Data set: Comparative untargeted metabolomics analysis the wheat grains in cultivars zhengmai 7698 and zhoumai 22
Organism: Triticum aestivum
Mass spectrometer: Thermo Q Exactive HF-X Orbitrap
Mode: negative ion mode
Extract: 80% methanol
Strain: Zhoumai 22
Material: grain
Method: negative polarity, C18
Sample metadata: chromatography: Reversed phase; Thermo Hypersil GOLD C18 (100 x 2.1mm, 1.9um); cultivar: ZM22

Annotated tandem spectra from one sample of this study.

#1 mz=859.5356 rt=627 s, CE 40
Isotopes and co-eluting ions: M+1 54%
300.9983 | 100
78.9579 | 92 = O3P-
281.2472 | 87 = C18H33O2-
279.2365 | 64
241.0135 | 35
709.8625 | 34
152.9962 | 21
208.0249 | 17
106.9821 | 16
376.7560 | 15
Result: Ion C45H80O13P-, likely [M-H]- of C45H81O13P; structure open. Confidence 0.94.

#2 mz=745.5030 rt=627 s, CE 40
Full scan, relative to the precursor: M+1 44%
255.2328 | 100
279.2328 | 78
301.0045 | 39
745.5097 | 20
78.9583 | 18 = O3P-
152.9958 | 13 = C3H6O5P-
150.1431 | 10
Result: Head-group and chain ions give phosphatidylglycerol (or its isomer BMP): PG 16:0_18:2, C40H75O10P, [M-H]-.

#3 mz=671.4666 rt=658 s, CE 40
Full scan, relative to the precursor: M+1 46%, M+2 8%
255.2329 | 100
78.9579 | 60 = O3P-
152.9949 | 47 = C3H6O5P-
391.2261 | 40
300.9881 | 34
671.4680 | 31 = precursor
279.2322 | 25 = C18H31O2-
409.2432 | 14
96.9695 | 11 = H2O4P-
415.2315 | 8
355.3678 | 5
264.1953 | 5
77.0258 | 4
Result: Lipid: PA 16:0_18:2 (C37H69O8P, [M-H]-).

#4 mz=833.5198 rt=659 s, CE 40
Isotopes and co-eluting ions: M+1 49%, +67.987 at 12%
78.9579 | 100 = O3P-
255.2329 | 87
279.2327 | 70
241.0120 | 43
152.9948 | 39 = C3H6O5P-
301.0023 | 29
96.9692 | 18 = H2O4P-
223.0029 | 9
553.2825 | 8
266.9685 | 7
768.4632 | 6
109.0021 | 5
Result: [M-H]- of PI 16:0_18:2, C43H79O13P (rule-based lipid annotation).

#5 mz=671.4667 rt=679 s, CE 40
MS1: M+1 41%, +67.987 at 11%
255.2330 | 100
78.9579 | 54 = O3P-
152.9948 | 52 = C3H6O5P-
300.9973 | 38
391.2252 | 36
279.2328 | 35
671.4636 | 27 = precursor
409.2430 | 17
415.2333 | 10
96.9693 | 8 = H2O4P-
610.2437 | 4
126.1343 | 4
347.6827 | 4
148.8244 | 4
Result: phosphatidic acid; PA 16:0_18:2; C37H69O8P; [M-H]-. Double-bond positions are not determined.
